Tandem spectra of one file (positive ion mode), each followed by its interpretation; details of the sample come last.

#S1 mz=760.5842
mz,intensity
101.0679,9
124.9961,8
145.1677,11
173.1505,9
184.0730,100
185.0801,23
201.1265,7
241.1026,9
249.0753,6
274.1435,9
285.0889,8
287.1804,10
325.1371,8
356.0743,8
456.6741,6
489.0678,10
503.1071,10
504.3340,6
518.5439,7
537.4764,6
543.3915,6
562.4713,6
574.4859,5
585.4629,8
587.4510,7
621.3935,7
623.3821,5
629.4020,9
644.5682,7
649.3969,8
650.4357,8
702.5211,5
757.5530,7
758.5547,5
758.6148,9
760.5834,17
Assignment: Lipid: PC 34:1 (C42H82NO8P, [M+H]+). tR 11.6 min.
Assigned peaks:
760.5834: C42H83NO8P+ (precursor)
585.4629: C34H66O5P+ (C8H17NO3 lost)
287.1804: C22H23+
241.1026: C19H13+
201.1265: C14H17O+
185.0801: C9H13O4+
184.0730: C5H15NO4P+

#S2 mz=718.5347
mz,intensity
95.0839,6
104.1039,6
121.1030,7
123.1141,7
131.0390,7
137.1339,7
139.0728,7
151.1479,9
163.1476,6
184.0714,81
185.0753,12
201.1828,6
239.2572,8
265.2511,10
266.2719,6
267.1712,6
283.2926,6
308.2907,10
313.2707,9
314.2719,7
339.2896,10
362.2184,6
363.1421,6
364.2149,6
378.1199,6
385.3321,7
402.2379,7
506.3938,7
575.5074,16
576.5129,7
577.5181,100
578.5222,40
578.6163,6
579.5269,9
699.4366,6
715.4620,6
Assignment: The ion is C39H77NO8P+. Class: Glycerophospholipids. (p = 0.99). tR 8.6 min.
Assigned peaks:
577.5181: C37H69O4+ (C2H8NO4P lost)
575.5074: C37H67O4+ (C2H10NO4P lost)
506.3938: C27H57NO5P+
385.3321: C23H45O4+
364.2149: C20H30NO5+
339.2896: C21H39O3+
267.1712: C12H28O4P+
265.2511: C18H33O+
163.1476: C12H19+
151.1479: C11H19+

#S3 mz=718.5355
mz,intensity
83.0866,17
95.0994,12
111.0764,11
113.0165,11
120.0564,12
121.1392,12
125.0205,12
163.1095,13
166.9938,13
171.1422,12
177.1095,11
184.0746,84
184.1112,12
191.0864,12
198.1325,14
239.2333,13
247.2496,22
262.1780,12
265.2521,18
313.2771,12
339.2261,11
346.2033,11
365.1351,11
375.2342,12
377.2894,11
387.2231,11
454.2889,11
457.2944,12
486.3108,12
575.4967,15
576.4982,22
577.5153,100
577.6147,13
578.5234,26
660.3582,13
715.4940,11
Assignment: The ion is C39H77NO8P+. Class: Glycerophospholipids. (p = 0.96). tR 8.1 min.
Assigned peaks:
578.5234: C33H73NO4P+ (C6H4O4 lost)
577.5153: C37H69O4+ (C2H8NO4P lost)
576.4982: C36H66NO4+ (C3H11O4P lost)
457.2944: C21H46O8P+
375.2342: C26H31O2+
346.2033: C20H28NO4+
265.2521: C18H33O+
191.0864: C15H11+
83.0866: C6H11+

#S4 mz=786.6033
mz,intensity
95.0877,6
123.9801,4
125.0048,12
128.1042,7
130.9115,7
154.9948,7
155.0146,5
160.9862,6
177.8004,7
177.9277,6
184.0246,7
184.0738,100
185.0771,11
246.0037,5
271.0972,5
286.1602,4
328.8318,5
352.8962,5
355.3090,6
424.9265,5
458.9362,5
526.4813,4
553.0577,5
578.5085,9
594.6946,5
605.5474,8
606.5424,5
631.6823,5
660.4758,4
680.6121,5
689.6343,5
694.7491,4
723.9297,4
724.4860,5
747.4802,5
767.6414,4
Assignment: Lipid: PC 36:2 (C44H84NO8P, [M+H]+). Sum composition; the individual chains are not resolved. tR 13.4 min.
Assigned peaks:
680.6121: C42H83NO3P+ (C2H2O5 lost)
526.4813: C32H64NO4+
286.1602: C21H20N+
271.0972: C16H15O4+
184.0738: C5H15NO4P+
184.0246: C7H6NO5+
123.9801: CH3NO4P+

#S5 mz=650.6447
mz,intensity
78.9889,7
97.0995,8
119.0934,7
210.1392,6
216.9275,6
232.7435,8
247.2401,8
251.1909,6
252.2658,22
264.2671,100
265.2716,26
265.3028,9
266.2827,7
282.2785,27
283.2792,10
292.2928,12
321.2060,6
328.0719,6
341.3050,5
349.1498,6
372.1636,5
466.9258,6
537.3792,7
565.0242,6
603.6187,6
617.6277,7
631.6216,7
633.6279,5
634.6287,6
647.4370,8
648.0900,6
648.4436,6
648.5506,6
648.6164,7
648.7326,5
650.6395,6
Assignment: [M+H]+ of Cer 18:1;O2/24:0, C42H83NO3 (rule-based lipid annotation). Double-bond positions are not determined. tR 13.0 min.
Assigned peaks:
650.6395: C42H84NO3+ (precursor)
341.3050: C21H41O3+
282.2785: C18H36NO+
266.2827: C18H36N+
264.2671: C18H34N+
247.2401: C18H31+

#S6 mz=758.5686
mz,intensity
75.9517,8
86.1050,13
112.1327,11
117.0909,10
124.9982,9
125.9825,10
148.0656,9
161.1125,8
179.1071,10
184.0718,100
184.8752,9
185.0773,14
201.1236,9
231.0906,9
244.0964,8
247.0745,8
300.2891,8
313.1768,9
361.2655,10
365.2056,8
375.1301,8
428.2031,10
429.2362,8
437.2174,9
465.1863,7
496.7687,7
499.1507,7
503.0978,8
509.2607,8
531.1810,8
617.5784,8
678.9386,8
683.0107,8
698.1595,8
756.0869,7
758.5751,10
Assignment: phosphatidylcholine; PC 34:2; C42H80NO8P; [M+H]+. Sum composition; the individual chains are not resolved. tR 6.7 min.
Assigned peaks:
758.5751: C42H81NO8P+ (precursor)
313.1768: C13H30O6P+
300.2891: C18H38NO2+
184.0718: C5H15NO4P+
179.1071: C11H15O2+
125.9825: C4NO4+
117.0909: C6H13O2+

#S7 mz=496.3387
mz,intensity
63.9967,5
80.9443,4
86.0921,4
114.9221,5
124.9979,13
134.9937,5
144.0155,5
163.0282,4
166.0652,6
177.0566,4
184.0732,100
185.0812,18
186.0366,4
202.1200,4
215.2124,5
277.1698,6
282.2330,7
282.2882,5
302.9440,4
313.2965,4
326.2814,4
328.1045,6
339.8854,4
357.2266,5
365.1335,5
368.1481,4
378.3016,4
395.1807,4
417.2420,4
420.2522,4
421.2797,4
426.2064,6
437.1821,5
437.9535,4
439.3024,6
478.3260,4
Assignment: The ion is C24H51NO7P+. (p = 0.98). tR 6.7 min.
Assigned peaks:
185.0812: C9H13O4+
184.0732: C5H15NO4P+
166.0652: C12H8N+

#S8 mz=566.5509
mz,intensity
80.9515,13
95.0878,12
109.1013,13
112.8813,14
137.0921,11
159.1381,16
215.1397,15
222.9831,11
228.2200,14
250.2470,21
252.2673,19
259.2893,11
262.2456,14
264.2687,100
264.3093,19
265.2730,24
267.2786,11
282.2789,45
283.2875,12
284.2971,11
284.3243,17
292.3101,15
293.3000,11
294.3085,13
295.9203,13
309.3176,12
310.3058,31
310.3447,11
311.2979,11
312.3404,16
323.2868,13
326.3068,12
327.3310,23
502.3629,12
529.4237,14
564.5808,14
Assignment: Cer 18:1;O2/18:0, C36H71NO3, [M+H]+; ceramide by its class-specific fragments. tR 12.3 min.
Assigned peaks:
326.3068: C20H40NO2+
310.3447: C21H44N+
309.3176: C21H41O+
284.2971: C18H38NO+
282.2789: C18H36NO+
264.2687: C18H34N+
252.2673: C17H34N+
159.1381: C9H19O2+
109.1013: C8H13+

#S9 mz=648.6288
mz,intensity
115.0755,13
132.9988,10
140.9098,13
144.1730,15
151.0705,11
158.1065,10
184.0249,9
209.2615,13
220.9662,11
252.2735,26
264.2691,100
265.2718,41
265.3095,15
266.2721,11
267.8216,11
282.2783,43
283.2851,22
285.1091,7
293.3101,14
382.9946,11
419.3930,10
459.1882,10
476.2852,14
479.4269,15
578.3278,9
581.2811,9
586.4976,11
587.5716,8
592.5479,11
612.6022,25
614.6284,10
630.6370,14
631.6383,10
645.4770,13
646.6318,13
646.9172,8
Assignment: Head-group and chain ions give ceramide: Cer 18:1;O2/24:1, C42H81NO3, [M+H]+. tR 12.8 min.
Assigned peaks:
587.5716: C40H75O2+ (C2H7NO lost)
282.2783: C18H36NO+
264.2691: C18H34N+
115.0755: C6H11O2+

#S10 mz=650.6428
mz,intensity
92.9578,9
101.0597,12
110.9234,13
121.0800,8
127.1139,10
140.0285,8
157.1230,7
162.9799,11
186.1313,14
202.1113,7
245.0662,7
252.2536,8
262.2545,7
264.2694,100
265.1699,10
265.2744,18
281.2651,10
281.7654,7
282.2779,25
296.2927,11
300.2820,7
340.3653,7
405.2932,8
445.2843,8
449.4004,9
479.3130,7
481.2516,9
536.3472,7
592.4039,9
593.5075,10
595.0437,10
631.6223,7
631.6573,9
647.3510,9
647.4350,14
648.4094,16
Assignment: Lipid: Cer 18:1;O2/24:0 (C42H83NO3, [M+H]+). tR 12.6 min.
Assigned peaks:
296.2927: C19H38NO+
282.2779: C18H36NO+
264.2694: C18H34N+
262.2545: C18H32N+
157.1230: C9H17O2+
101.0597: C5H9O2+

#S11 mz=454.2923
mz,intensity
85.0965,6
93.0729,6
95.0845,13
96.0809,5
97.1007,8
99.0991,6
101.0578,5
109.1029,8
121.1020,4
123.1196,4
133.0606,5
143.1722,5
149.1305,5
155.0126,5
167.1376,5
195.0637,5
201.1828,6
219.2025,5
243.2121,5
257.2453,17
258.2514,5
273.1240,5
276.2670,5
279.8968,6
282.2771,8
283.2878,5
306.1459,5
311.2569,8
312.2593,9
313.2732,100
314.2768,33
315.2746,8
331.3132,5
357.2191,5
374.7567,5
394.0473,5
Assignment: LPE 16:0, C21H44NO7P, [M+H]+; lysophosphatidylethanolamine by its class-specific fragments. tR 6.6 min.
Assigned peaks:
357.2191: C19H34O4P+ (C2H11NO3 lost)
313.2732: C19H37O3+ (C2H8NO4P lost)
311.2569: C19H35O3+ (C2H10NO4P lost)
282.2771: C18H36NO+ (C3H9O6P lost)
276.2670: C19H34N+ (C2H11O7P lost)
243.2121: C18H27+
195.0637: C10H11O4+
121.1020: C9H13+
97.1007: C7H13+
96.0809: C6H10N+
95.0845: C7H11+

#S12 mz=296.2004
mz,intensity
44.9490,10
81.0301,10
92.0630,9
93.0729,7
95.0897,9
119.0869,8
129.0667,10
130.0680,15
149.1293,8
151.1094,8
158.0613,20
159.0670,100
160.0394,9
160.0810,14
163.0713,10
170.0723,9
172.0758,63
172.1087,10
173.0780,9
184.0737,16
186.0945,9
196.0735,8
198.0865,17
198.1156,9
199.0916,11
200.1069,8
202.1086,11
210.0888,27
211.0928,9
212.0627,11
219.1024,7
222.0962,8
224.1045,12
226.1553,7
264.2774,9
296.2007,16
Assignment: The ion is C20H26NO+. Class: Quinolines and derivatives. (p = 0.96). tR 6.8 min.
Assigned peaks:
296.2007: C20H26NO+ (precursor)
200.1069: C13H14NO+ (C7H12 lost)
172.0758: C11H10NO+ (C9H16 lost)
158.0613: C10H8NO+ (C10H18 lost)
119.0869: C9H11+ (C11H15NO lost)

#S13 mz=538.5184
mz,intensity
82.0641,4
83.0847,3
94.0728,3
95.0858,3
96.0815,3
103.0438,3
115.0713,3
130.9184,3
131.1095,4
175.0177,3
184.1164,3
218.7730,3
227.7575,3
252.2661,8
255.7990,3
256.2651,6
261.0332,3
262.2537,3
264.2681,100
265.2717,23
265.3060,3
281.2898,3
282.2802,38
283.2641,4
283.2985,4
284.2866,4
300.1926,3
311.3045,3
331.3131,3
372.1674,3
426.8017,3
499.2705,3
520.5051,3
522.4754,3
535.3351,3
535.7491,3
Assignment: Fragments are those of a ceramide. Mass fits Cer 18:1;O2/16:0, C34H67NO3, as [M+H]+. tR 12.4 min.
Assigned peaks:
283.2641: C18H35O2+
282.2802: C18H36NO+
264.2681: C18H34N+
256.2651: C16H34NO+

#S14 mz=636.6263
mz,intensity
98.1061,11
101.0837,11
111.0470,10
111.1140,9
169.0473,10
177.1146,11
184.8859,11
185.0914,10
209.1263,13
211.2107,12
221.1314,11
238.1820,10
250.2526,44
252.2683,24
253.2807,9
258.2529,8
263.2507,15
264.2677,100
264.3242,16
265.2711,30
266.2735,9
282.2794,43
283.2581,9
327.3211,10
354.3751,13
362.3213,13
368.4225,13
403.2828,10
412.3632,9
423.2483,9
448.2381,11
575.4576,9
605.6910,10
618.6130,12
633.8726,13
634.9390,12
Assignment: ceramide; Cer 41:1;O2; C41H81NO3; [M+H]+. tR 10.7 min.
Assigned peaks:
368.4225: C25H54N+
354.3751: C23H48NO+
282.2794: C18H36NO+
264.2677: C18H34N+
252.2683: C17H34N+
250.2526: C17H32N+
238.1820: C14H24NO2+

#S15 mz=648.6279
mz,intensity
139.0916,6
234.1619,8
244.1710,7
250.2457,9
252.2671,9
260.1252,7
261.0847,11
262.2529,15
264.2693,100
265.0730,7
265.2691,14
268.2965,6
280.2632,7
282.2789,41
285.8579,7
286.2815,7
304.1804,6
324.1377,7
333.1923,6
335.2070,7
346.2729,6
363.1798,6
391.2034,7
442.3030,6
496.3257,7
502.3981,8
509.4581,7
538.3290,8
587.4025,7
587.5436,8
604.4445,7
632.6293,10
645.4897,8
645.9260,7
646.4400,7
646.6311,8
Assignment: Cer 18:1;O2/24:1, C42H81NO3, [M+H]+; ceramide by its class-specific fragments. Double-bond positions are not determined. tR 10.4 min.
Assigned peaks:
282.2789: C18H36NO+
280.2632: C18H34NO+
264.2693: C18H34N+
262.2529: C18H32N+
252.2671: C17H34N+

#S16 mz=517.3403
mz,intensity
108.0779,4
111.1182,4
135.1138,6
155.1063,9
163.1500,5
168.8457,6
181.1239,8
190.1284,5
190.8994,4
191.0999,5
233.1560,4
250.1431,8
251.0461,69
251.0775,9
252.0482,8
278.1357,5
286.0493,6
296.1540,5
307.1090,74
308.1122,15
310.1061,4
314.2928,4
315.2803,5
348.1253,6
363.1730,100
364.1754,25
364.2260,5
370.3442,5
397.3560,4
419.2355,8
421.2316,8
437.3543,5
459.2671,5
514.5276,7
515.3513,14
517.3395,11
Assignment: Likely formula C31H49O4P ([M+H]+, ion C31H50O4P+). Class: Organic phosphoric acids and derivatives. (p = 0.90). tR 10.3 min.
Ranked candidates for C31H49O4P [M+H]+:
14% CC(C)OP(=O)(Oc1ccc(C(C)(C)C)cc1C(C)(C)C)Oc1ccc(C(C)(C)C)cc1C(C)(C)C (in silico)
6% CCCOP(=O)(Oc1ccc(C(C)(C)C)cc1C(C)(C)C)Oc1ccc(C(C)(C)C)cc1C(C)(C)C (in silico)
80% something else
Assigned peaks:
517.3395: C31H50O4P+ (precursor)
459.2671: C27H40O4P+ (C4H10 lost)
419.2355: C24H36O4P+ (C7H14 lost)
363.1730: C20H28O4P+ (C11H22 lost)
307.1090: C16H20O4P+
251.0461: C12H12O4P+
111.1182: C8H15+

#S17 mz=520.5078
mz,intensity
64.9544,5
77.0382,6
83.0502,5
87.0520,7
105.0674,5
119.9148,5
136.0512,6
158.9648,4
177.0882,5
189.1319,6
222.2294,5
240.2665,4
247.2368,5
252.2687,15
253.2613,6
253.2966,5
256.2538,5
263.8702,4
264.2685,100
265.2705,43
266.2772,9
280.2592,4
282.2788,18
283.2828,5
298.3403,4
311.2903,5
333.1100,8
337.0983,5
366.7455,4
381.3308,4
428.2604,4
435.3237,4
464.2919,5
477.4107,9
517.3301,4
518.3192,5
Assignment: Cer 18:1;O2/16:0, C34H67NO3, [M+H-H2O]+; ceramide by its class-specific fragments. tR 12.6 min.
Assigned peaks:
282.2788: C18H36NO+
264.2685: C18H34N+
252.2687: C17H34N+
83.0502: C5H7O+
77.0382: C6H5+

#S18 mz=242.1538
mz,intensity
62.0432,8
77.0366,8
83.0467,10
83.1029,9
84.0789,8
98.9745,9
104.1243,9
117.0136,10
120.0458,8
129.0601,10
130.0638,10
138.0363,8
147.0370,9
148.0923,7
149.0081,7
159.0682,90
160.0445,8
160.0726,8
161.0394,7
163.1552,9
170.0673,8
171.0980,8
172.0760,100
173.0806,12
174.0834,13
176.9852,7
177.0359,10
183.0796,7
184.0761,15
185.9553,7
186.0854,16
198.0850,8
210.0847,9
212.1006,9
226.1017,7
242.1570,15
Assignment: The ion is C16H20NO+. Class: Quinolines and derivatives. (p = 0.99). tR 5.0 min.
Assigned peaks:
184.0761: C12H10NO+ (C4H10 lost)
183.0796: C13H11O+ (C3H9N lost)
172.0760: C11H10NO+ (C5H10 lost)
130.0638: C9H8N+ (C7H12O lost)
120.0458: C7H6NO+ (C9H14 lost)

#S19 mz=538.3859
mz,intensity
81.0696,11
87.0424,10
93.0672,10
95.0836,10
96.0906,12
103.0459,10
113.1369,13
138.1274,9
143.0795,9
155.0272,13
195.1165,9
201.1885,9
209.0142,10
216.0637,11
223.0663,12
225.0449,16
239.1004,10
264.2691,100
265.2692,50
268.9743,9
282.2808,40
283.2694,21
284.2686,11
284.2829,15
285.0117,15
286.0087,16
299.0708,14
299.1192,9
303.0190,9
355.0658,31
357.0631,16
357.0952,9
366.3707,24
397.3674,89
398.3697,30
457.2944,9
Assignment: Level 3: LPE 22:0 | C27H56NO7P | [M+H]+. tR 8.9 min.
Assigned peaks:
397.3674: C25H49O3+ (C2H8NO4P lost)
366.3707: C24H48NO+ (C3H9O6P lost)
282.2808: C18H36NO+
264.2691: C18H34N+
216.0637: C5H15NO6P+
195.1165: C15H15+
138.1274: C9H16N+
81.0696: C6H9+

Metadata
Species named by the depositors: Homo sapiens
MS platform: maXis
Preparation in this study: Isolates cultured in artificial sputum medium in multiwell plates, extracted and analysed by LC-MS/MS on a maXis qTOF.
Medium: artificial sputum medium
Material: culture
Dataset: CF Strains ASM Media
